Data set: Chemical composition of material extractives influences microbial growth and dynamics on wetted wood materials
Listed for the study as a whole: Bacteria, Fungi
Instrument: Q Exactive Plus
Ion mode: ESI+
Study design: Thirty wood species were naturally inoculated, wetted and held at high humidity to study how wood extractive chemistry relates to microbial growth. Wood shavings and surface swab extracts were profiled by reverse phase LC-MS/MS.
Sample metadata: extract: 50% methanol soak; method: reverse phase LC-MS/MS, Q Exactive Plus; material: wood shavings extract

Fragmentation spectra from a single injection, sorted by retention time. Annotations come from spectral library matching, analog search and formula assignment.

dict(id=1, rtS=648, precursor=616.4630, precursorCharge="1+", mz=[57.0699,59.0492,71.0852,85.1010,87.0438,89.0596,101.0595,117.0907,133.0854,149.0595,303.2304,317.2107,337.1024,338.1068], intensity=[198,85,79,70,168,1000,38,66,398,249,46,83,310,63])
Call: Likely formula C30H62O11 ([M+NH4]+, ion C30H66NO11+). Class: Organooxygen compounds. Confidence 0.91.
Peaks: 57.0699: C4H9+; 59.0492: C3H7O+; 71.0852: C5H11+; 85.1010: C6H13+; 87.0438: C4H7O2+; 89.0596: C4H9O2+; 117.0907: C6H13O2+; 133.0854: C6H13O3+; 149.0595: C9H9O2+; 303.2304: C20H31O2+; 317.2107: C20H29O3+
Structure candidates for C30H62O11 [M+NH4]+, most likely first: CCCCCCCCCCOCCOCCOCCOCCOCCOCCOCCOCCOCCOCCO, p=46%; something else, p=54%

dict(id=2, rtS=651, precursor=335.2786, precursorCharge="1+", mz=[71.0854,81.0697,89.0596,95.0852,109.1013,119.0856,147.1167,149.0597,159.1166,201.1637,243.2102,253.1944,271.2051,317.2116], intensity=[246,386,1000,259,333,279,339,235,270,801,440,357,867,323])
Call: Ion formula C18H39O5+; adduct and structure open. This ion alone may not settle the call. Confidence 0.95.
Peaks: 71.0854: C5H11+; 81.0697: C6H9+; 95.0852: C7H11+; 109.1013: C8H13+; 119.0856: C9H11+; 147.1167: C11H15+; 159.1166: C12H15+

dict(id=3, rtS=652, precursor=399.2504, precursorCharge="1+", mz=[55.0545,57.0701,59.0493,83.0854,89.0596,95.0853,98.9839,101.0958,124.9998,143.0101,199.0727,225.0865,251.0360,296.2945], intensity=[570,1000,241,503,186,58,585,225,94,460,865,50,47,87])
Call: Neutral formula C18H39O7P ([M+H]+); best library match Tri(butoxyethyl)phosphate, SMILES CCCCOCCOP(=O)(OCCOCCCC)OCCOCCCC. A positional isomer or stereoisomer could give the same spectrum.
Peaks: 55.0545: C4H7+; 57.0701: C4H9+; 59.0493: C3H7O+; 83.0854: C6H11+; 89.0596: C4H9O2+; 98.9839: H4O4P+; 101.0958: C6H13O+; 124.9998: C2H6O4P+; 143.0101: C2H8O5P+; 199.0727: C6H16O5P+

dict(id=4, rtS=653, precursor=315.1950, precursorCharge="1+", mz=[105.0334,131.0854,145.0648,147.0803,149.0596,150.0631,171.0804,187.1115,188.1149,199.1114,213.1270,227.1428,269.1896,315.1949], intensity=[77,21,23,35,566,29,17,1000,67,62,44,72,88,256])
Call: C20H26O3, [M+H]+: 1,4a-dimethyl-9-oxo-7-propan-2-yl-3,4,10,10a-tetrahydro-2H-phenanthrene-1-carboxylic acid or an isomer (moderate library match). CC(C)c1ccc2c(c1)C(=O)CC1C(C)(C(=O)O)CCCC21C.
Peaks: 131.0854: C10H11+; 145.0648: C10H9O+; 147.0803: C10H11O+; 171.0804: C12H11O+; 187.1115: C13H15O+; 199.1114: C14H15O+; 213.1270: C15H17O+; 227.1428: C16H19O+ loss of C4H8O2; 269.1896: C19H25O+ loss of CH2O2; 315.1949: C20H27O3+ precursor

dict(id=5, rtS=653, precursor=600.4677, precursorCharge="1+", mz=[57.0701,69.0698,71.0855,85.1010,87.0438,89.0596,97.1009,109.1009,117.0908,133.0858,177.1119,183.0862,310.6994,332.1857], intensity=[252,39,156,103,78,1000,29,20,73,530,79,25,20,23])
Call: Polidocanol, C30H62O10, [M+NH4]+, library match (level 2). SMILES CCCCCCCCCCCCOCCOCCOCCOCCOCCOCCOCCOCCOCCO Branching and double-bond position are not determined by this spectrum.
Peaks: 57.0701: C4H9+; 71.0855: C5H11+; 85.1010: C6H13+; 89.0596: C4H9O2+; 117.0908: C6H13O2+; 133.0858: C6H13O3+; 177.1119: C8H17O4+

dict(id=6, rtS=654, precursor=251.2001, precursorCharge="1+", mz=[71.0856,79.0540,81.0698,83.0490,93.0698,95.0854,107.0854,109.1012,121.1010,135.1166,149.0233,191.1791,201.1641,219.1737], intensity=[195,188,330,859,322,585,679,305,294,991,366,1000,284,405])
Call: Ion formula C16H27O2+; adduct and structure open. Confidence 1.00.
Peaks: 71.0856: C5H11+; 79.0540: C6H7+; 81.0698: C6H9+; 83.0490: C5H7O+; 93.0698: C7H9+; 95.0854: C7H11+; 107.0854: C8H11+; 109.1012: C8H13+; 121.1010: C9H13+; 135.1166: C10H15+; 191.1791: C14H23+ loss of C2H4O2; 201.1641: C15H21+ loss of CH6O2; 219.1737: C15H23O+ loss of CH4O

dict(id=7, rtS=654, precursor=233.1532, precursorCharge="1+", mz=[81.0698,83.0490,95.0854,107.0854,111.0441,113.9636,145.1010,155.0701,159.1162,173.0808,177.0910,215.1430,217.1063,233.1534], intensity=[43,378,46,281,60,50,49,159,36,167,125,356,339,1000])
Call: Ion formula C15H21O2+; adduct and structure open. Confidence 1.00.
Peaks: 81.0698: C6H9+; 83.0490: C5H7O+; 95.0854: C7H11+; 107.0854: C8H11+; 111.0441: C6H7O2+; 145.1010: C11H13+ loss of C4H8O2; 159.1162: C12H15+ loss of C3H6O2; 177.0910: C11H13O2+ loss of C4H8; 215.1430: C15H19O+ loss of H2O; 233.1534: C15H21O2+ precursor

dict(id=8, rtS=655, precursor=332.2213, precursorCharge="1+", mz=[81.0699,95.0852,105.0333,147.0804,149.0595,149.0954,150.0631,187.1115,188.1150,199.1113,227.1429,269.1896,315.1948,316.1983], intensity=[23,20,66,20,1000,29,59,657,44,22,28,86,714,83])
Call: Ion formula C20H30NO3+; adduct and structure open. Class: Prenol lipids. Confidence 0.99.
Peaks: 105.0333: C7H5O+; 149.0595: C9H9O2+; 187.1115: C13H15O+; 269.1896: C19H25O+ loss of CH5NO2; 315.1948: C20H27O3+ loss of NH3

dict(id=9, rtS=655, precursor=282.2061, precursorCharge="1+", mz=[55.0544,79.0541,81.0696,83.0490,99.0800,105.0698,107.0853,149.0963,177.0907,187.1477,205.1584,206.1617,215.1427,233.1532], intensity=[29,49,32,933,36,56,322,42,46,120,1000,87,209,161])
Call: Likely formula C16H24O3 ([M+NH4]+, ion C16H28NO3+). Confidence 0.98.
Peaks: 79.0541: C6H7+; 83.0490: C5H7O+; 105.0698: C8H9+; 107.0853: C8H11+; 149.0963: C10H13O+; 187.1477: C14H19+ loss of C2H9NO3; 205.1584: C14H21O+ loss of C2H7NO2; 215.1427: C15H19O+ loss of CH9NO2; 233.1532: C15H21O2+ loss of CH7NO
Structure candidates for C16H24O3 [M+NH4]+, most likely first: Dehydrojuvabione, COC(=O)C1=CCC(C(C)CC(=O)C=C(C)C)CC1, p=37%; something else, p=63%

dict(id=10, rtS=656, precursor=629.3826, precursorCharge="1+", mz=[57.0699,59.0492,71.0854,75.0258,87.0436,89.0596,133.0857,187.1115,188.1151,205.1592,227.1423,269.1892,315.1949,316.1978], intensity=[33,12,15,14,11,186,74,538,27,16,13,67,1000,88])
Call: Ion formula C40H53O6+; adduct and structure open. Class: Prenol lipids. Confidence 0.96.
Peaks: 187.1115: C13H15O+; 269.1892: C19H25O+; 315.1949: C20H27O3+

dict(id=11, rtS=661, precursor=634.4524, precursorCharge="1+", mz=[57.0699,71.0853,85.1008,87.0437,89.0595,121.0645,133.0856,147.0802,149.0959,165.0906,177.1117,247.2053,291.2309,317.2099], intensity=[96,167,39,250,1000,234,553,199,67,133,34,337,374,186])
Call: Formula C33H60O10, ion [M+NH4]+. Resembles Nonoxynol-9 (O(CCOCCOCCOCCO)CCOCCOCCOCCOCCOc1ccc(CCCCCCCCC)cc1) but not peak for peak; possibly an isomer.
Peaks: 57.0699: C4H9+; 71.0853: C5H11+; 85.1008: C6H13+; 87.0437: C4H7O2+; 89.0595: C4H9O2+; 121.0645: C8H9O+; 133.0856: C6H13O3+; 147.0802: C10H11O+; 149.0959: C10H13O+; 165.0906: C10H13O2+; 177.1117: C8H17O4+; 247.2053: C17H27O+; 291.2309: C19H31O2+

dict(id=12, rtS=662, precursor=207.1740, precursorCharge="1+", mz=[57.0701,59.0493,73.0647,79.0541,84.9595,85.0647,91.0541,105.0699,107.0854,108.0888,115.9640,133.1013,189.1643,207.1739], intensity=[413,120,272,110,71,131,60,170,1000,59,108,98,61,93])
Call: Ion formula C14H23O+; adduct and structure open. Confidence 1.00.
Peaks: 57.0701: C4H9+; 59.0493: C3H7O+; 73.0647: C4H9O+; 79.0541: C6H7+; 85.0647: C5H9O+; 91.0541: C7H7+; 105.0699: C8H9+; 107.0854: C8H11+; 133.1013: C10H13+ loss of C4H10O; 189.1643: C14H21+ loss of H2O; 207.1739: C14H23O+ precursor

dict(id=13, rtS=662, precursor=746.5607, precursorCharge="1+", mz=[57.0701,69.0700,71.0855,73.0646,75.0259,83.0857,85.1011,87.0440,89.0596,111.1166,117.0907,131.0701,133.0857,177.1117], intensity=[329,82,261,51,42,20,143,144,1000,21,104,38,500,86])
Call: Likely formula C37H76O13 ([M+NH4]+, ion C37H80NO13+). Class: Organooxygen compounds. Confidence 0.98.
Peaks: 57.0701: C4H9+; 69.0700: C5H9+; 71.0855: C5H11+; 73.0646: C4H9O+; 85.1011: C6H13+; 87.0440: C4H7O2+; 89.0596: C4H9O2+; 117.0907: C6H13O2+; 133.0857: C6H13O3+; 177.1117: C8H17O4+
Structure candidates for C37H76O13 [M+NH4]+, most likely first: CCCCCCCCCCCCCOCCOCCOCCOCCOCCOCCOCCOCCOCCOCCOCCOCCO, p=30%; CC(C)CCCCCCCCCCOCCOCCOCCOCCOCCOCCOCCOCCOCCOCCOCCOCCO, p=6%; something else, p=64%

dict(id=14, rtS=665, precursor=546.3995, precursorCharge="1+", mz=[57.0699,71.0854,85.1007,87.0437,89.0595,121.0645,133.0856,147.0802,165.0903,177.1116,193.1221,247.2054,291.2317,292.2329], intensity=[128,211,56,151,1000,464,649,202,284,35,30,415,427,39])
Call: Likely formula C29H52O8 ([M+NH4]+, ion C29H56NO8+). Class: Phenol ethers. Confidence 0.98.
Peaks: 57.0699: C4H9+; 71.0854: C5H11+; 85.1007: C6H13+; 87.0437: C4H7O2+; 121.0645: C8H9O+; 147.0802: C10H11O+; 165.0903: C10H13O2+; 247.2054: C17H27O+; 291.2317: C19H31O2+
Structure candidates for C29H52O8 [M+NH4]+, most likely first: CCCCCCCCCc1ccc(OCCOCCOCCOCCOCCOCCOCCO)cc1, p=49%; CCCCCCC(C)(C)c1ccc(OCCOCCOCCOCCOCCOCCOCCO)cc1, p=6%; CCC(C)CCC(CC)c1ccc(OCCOCCOCCOCCOCCOCCOCCO)cc1, p=5%; CC(C)CCCCCCc1ccc(OCCOCCOCCOCCOCCOCCOCCO)cc1, p=3%; something else, p=37%

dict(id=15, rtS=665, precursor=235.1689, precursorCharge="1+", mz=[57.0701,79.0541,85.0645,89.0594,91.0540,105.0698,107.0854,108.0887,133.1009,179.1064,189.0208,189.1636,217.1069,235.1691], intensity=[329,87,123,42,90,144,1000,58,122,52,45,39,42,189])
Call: Ion formula C15H23O2+; adduct and structure open. Confidence 1.00.
Peaks: 57.0701: C4H9+; 79.0541: C6H7+; 85.0645: C5H9O+; 91.0540: C7H7+; 105.0698: C8H9+; 107.0854: C8H11+; 133.1009: C10H13+; 179.1064: C11H15O2+ loss of C4H8; 235.1691: C15H23O2+ precursor
Structure candidates for C15H22O2 [M+H]+, most likely first: Deca-4,6-diyn-1-yl 3-methylbutanoate, CCCC#CC#CCCCOC(=O)CC(C)C, p=8%; 8-tricyclo[5.2.1.02,6]dec-2(6)-enyl 2-methylbutanoate, CCC(C)C(=O)OC1CC2CC1C1=C2CCC1, p=7%; something else, p=85%

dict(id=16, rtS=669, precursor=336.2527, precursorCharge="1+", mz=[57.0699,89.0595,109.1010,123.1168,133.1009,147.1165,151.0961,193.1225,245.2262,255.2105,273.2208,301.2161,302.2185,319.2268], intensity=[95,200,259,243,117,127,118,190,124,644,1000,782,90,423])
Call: Ion formula C20H34NO3+; adduct and structure open. Confidence 1.00.
Peaks: 57.0699: C4H9+; 109.1010: C8H13+; 123.1168: C9H15+; 133.1009: C10H13+; 147.1165: C11H15+; 193.1225: C12H17O2+; 245.2262: C18H29+ loss of C2H5NO3; 255.2105: C19H27+ loss of CH7NO3; 273.2208: C19H29O+ loss of CH5NO2; 301.2161: C20H29O2+ loss of H2O + NH3; 319.2268: C20H31O3+ loss of NH3

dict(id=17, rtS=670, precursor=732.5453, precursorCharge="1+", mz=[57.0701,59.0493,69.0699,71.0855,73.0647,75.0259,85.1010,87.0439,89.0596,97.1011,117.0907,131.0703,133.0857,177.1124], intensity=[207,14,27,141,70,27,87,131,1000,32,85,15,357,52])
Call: Likely formula C36H74O13 ([M+NH4]+, ion C36H78NO13+). Class: Organooxygen compounds. Confidence 0.91.
Peaks: 57.0701: C4H9+; 71.0855: C5H11+; 73.0647: C4H9O+; 85.1010: C6H13+; 87.0439: C4H7O2+; 89.0596: C4H9O2+; 117.0907: C6H13O2+; 133.0857: C6H13O3+; 177.1124: C8H17O4+
Structure candidates for C36H74O13 [M+NH4]+, most likely first: CCCCCCCCCCCCOCCOCCOCCOCCOCCOCCOCCOCCOCCOCCOCCOCCO, p=46%; something else, p=54%

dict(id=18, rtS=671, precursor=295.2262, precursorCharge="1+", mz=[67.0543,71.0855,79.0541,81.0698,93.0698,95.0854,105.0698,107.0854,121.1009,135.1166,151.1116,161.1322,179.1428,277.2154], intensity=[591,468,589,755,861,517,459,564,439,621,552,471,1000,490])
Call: Lipid FA 18:3;O (C18H30O3, [M+H]+), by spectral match. The places of the oxygens and of any double bond are not determined.
Peaks: 67.0543: C5H7+; 71.0855: C5H11+; 79.0541: C6H7+; 81.0698: C6H9+; 93.0698: C7H9+; 95.0854: C7H11+; 105.0698: C8H9+; 107.0854: C8H11+; 121.1009: C9H13+; 135.1166: C10H15+; 151.1116: C10H15O+; 161.1322: C12H17+; 179.1428: C12H19O+; 277.2154: C18H29O2+ loss of H2O

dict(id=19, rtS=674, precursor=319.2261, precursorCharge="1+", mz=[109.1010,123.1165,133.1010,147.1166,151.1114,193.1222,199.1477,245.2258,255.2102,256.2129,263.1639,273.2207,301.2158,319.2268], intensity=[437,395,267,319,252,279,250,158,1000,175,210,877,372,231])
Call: Ion formula C20H31O3+; adduct and structure open. Class: Prenol lipids. Confidence 1.00.
Peaks: 109.1010: C8H13+; 123.1165: C9H15+; 133.1010: C10H13+; 147.1166: C11H15+; 151.1114: C10H15O+; 193.1222: C12H17O2+; 199.1477: C15H19+; 245.2258: C18H29+ loss of C2H2O3; 255.2102: C19H27+ loss of CH2O2 + H2O; 263.1639: C16H23O3+ loss of C4H8; 273.2207: C19H29O+ loss of CH2O2; 301.2158: C20H29O2+ loss of H2O; 319.2268: C20H31O3+ precursor

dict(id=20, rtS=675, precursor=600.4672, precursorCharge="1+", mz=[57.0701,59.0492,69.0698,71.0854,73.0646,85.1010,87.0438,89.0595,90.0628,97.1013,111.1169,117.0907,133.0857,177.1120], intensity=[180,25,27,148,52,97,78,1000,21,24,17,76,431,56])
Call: Polidocanol, C30H62O10, [M+NH4]+, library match (level 2). SMILES CCCCCCCCCCCCOCCOCCOCCOCCOCCOCCOCCOCCOCCO Branching and double-bond position are not determined by this spectrum.
Peaks: 57.0701: C4H9+; 69.0698: C5H9+; 71.0854: C5H11+; 73.0646: C4H9O+; 85.1010: C6H13+; 87.0438: C4H7O2+; 89.0595: C4H9O2+; 97.1013: C7H13+; 111.1169: C8H15+; 117.0907: C6H13O2+; 133.0857: C6H13O3+; 177.1120: C8H17O4+

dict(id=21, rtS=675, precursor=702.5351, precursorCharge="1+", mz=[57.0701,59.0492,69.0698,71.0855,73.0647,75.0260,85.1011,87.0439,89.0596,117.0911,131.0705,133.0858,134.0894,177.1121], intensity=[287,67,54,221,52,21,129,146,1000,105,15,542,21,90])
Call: Likely formula C35H72O12 ([M+NH4]+, ion C35H76NO12+). Class: Organooxygen compounds. Confidence 0.96.
Peaks: 57.0701: C4H9+; 59.0492: C3H7O+; 69.0698: C5H9+; 71.0855: C5H11+; 73.0647: C4H9O+; 85.1011: C6H13+; 87.0439: C4H7O2+; 89.0596: C4H9O2+; 117.0911: C6H13O2+; 133.0858: C6H13O3+; 177.1121: C8H17O4+
Structure candidates for C35H72O12 [M+NH4]+, most likely first: CCCCCCCCCCCCCOCCOCCOCCOCCOCCOCCOCCOCCOCCOCCOCCO, p=30%; CC(C)CCCCCCCCCCOCCOCCOCCOCCOCCOCCOCCOCCOCCOCCOCCO, p=8%; something else, p=62%

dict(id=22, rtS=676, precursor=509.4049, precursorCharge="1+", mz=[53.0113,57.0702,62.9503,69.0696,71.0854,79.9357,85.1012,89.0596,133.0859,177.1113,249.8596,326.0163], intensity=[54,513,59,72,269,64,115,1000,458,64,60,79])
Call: Likely formula C27H56O8 ([M+H]+, ion C27H57O8+). Class: Organooxygen compounds. Confidence 0.97.
Peaks: 57.0702: C4H9+; 69.0696: C5H9+; 71.0854: C5H11+; 85.1012: C6H13+
Structure candidates for C27H56O8 [M+H]+, most likely first: CCCCCCCCCCCCCOCCOCCOCCOCCOCCOCCOCCO, p=30%; CC(C)CCCCCCCCCCOCCOCCOCCOCCOCCOCCOCCO, p=10%; something else, p=60%

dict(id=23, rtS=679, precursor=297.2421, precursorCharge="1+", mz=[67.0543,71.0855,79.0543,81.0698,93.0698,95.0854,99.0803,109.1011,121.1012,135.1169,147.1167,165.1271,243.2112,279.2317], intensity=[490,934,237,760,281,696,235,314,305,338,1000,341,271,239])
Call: Ion formula C18H33O3+; adduct and structure open. Confidence 1.00.
Peaks: 67.0543: C5H7+; 71.0855: C5H11+; 79.0543: C6H7+; 81.0698: C6H9+; 93.0698: C7H9+; 95.0854: C7H11+; 99.0803: C6H11O+; 109.1011: C8H13+; 121.1012: C9H13+; 135.1169: C10H15+; 147.1167: C11H15+; 165.1271: C11H17O+; 243.2112: C18H27+ loss of 3 H2O; 279.2317: C18H31O2+ loss of H2O

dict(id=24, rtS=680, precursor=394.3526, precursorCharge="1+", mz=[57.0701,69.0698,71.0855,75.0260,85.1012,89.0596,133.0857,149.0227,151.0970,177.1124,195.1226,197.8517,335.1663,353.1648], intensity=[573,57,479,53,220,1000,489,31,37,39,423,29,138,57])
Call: Likely formula C21H44O5 ([M+NH4]+, ion C21H48NO5+). Confidence 0.96.
Peaks: 57.0701: C4H9+; 69.0698: C5H9+; 71.0855: C5H11+; 85.1012: C6H13+; 195.1226: C8H19O5+
Structure candidates for C21H44O5 [M+NH4]+, most likely first: 2-[2-[2-(2-tridecoxyethoxy)ethoxy]ethoxy]ethanol, CCCCCCCCCCCCCOCCOCCOCCOCCO, p=30%; 2-[2-[2-[2-(11-methyldodecoxy)ethoxy]ethoxy]ethoxy]ethanol, CC(C)CCCCCCCCCCOCCOCCOCCOCCO, p=5%; something else, p=65%

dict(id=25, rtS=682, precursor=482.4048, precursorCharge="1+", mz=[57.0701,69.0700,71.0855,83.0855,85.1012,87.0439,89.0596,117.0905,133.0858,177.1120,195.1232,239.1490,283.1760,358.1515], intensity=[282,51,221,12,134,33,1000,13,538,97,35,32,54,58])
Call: Likely formula C25H52O7 ([M+NH4]+, ion C25H56NO7+). Class: Organooxygen compounds. Confidence 0.99.
Peaks: 57.0701: C4H9+; 69.0700: C5H9+; 71.0855: C5H11+; 85.1012: C6H13+; 283.1760: C12H27O7+
Structure candidates for C25H52O7 [M+NH4]+, most likely first: CCCCCCCCCCCCCOCCOCCOCCOCCOCCOCCO, p=30%; CC(C)CCCCCCCCCCOCCOCCOCCOCCOCCOCCO, p=11%; something else, p=59%

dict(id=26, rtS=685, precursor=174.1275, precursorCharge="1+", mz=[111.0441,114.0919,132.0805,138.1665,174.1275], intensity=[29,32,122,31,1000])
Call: Likely formula C12H15N ([M+H]+, ion C12H16N+). Confidence 0.95.
Peaks: 132.0805: C9H10N+ loss of C3H6; 174.1275: C12H16N+ precursor

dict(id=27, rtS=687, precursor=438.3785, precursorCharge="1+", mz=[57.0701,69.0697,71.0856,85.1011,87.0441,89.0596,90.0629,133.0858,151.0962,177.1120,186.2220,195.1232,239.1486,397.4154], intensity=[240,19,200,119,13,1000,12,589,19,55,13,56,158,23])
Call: Likely formula C23H48O6 ([M+NH4]+, ion C23H52NO6+). Confidence 0.97.
Peaks: 57.0701: C4H9+; 71.0856: C5H11+; 85.1011: C6H13+; 195.1232: C8H19O5+; 239.1486: C10H23O6+
Structure candidates for C23H48O6 [M+NH4]+, most likely first: 2-[2-[2-[2-(2-tridecoxyethoxy)ethoxy]ethoxy]ethoxy]ethanol, CCCCCCCCCCCCCOCCOCCOCCOCCOCCO, p=30%; something else, p=70%

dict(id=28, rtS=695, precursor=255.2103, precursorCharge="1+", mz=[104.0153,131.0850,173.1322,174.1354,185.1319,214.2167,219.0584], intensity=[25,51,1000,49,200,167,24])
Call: Ion formula C19H27+; adduct and structure open. Confidence 1.00.
Peaks: 131.0850: C10H11+; 173.1322: C13H17+ loss of C6H10; 185.1319: C14H17+ loss of C5H10
Structure candidates, most likely first: C=C1CCCC2(C)c3ccc(C(C)C)cc3CCC12 as [M+H]+, p=30%; 18-Norabieta-8,11,13-trien-4-ol, CC(C)c1ccc2c(c1)CCC1C(C)(O)CCCC21C as [M+H-H2O]+, p=28%; C=C1CCC(C)C2c3ccc(C(C)C)cc3CCC12 as [M+H]+, p=6%; CC1=CCC2(C)c3ccc(C(C)C)cc3CCC2C1 as [M+H]+, p=5%; something else, p=31%

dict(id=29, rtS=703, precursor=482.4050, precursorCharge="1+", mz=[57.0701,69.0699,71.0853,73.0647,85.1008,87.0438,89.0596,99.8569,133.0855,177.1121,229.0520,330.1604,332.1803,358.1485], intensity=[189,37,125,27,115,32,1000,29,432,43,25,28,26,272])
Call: Likely formula C25H52O7 ([M+NH4]+, ion C25H56NO7+). Class: Organooxygen compounds. Confidence 0.95.
Peaks: 57.0701: C4H9+; 71.0853: C5H11+; 85.1008: C6H13+
Structure candidates for C25H52O7 [M+NH4]+, most likely first: CCCCCCCCCCCCCOCCOCCOCCOCCOCCOCCO, p=30%; CC(C)CCCCCCCCCCOCCOCCOCCOCCOCCOCCO, p=11%; something else, p=59%

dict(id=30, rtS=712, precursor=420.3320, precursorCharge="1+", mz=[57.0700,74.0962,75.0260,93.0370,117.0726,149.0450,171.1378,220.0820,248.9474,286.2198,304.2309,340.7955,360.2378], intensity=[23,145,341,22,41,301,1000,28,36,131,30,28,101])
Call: Likely formula C22H42O6 ([M+NH4]+, ion C22H46NO6+). Confidence 0.92.
Peaks: 149.0450: C5H9O5+; 171.1378: C10H19O2+
Structure candidates for C22H42O6 [M+NH4]+, most likely first: Triethylene glycol bis(2-ethylhexanoate), CCCCC(CC)C(=O)OCCOCCOCCOC(=O)C(CC)CCCC, p=22%; 2-[2-(2-octanoyloxyethoxy)ethoxy]ethyl octanoate, CCCCCCCC(=O)OCCOCCOCCOC(=O)CCCCCCC, p=4%; something else, p=74%

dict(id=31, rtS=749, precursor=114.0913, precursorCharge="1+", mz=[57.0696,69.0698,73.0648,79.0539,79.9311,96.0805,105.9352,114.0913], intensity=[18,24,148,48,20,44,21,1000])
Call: Ion formula C6H12NO+; adduct and structure open. Confidence 1.00.
Peaks: 57.0696: C4H9+ loss of C2H3NO; 69.0698: C5H9+ loss of CH3NO; 73.0648: C4H9O+ loss of C2H3N; 79.0539: C6H7+ loss of H2O + NH3; 96.0805: C6H10N+ loss of H2O; 114.0913: C6H12NO+ precursor

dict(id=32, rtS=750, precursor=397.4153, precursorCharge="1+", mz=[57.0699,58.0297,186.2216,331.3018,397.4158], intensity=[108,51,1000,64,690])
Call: Ion formula C25H53N2O+; adduct and structure open. Confidence 0.99.
Peaks: 57.0699: C4H9+; 58.0297: C2H4NO+; 186.2216: C12H28N+; 397.4158: C25H53N2O+ precursor
Structure candidates for C25H52N2O [M+H]+, most likely first: 1,3-didodecylurea, CCCCCCCCCCCCNC(=O)NCCCCCCCCCCCC, p=40%; something else, p=60%

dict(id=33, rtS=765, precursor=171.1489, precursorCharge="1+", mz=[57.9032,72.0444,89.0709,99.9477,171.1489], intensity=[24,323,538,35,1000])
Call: Likely formula C9H18N2O ([M+H]+, ion C9H19N2O+). Confidence 0.93.
Peaks: 72.0444: C3H6NO+ loss of C6H13N; 89.0709: C3H9N2O+ loss of C6H10; 171.1489: C9H19N2O+ precursor
Structure candidates for C9H18N2O [M+H]+, most likely first: 3-Cyclohexyl-1,1-dimethylurea, CN(C)C(=O)NC1CCCCC1, p=22%; something else, p=78%

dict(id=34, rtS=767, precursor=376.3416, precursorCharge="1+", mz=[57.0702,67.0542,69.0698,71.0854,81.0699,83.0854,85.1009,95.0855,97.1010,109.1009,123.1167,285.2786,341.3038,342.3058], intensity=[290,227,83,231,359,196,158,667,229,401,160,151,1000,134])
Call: Level 3: C21H42O4 | [M+NH4]+ | MG 18:0 or isomer. The spectrum gives chain length, not branching or attachment site.
Peaks: 71.0854: C5H11+; 81.0699: C6H9+; 83.0854: C6H11+; 85.1009: C6H13+; 95.0855: C7H11+; 97.1010: C7H13+; 109.1009: C8H13+; 123.1167: C9H15+; 285.2786: C18H37O2+ loss of C3H9NO2; 341.3038: C21H41O3+ loss of H2O + NH3

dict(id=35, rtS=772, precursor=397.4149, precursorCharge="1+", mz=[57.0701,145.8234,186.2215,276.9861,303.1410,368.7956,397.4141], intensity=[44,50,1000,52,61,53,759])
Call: Ion formula C25H53N2O+; adduct and structure open. Class: Organic carbonic acids and derivatives. Confidence 0.97.
Peaks: 57.0701: C4H9+; 186.2215: C12H28N+; 397.4141: C25H53N2O+ precursor
Structure candidates for C25H52N2O [M+H]+, most likely first: 1,3-didodecylurea, CCCCCCCCCCCCNC(=O)NCCCCCCCCCCCC, p=42%; something else, p=58%
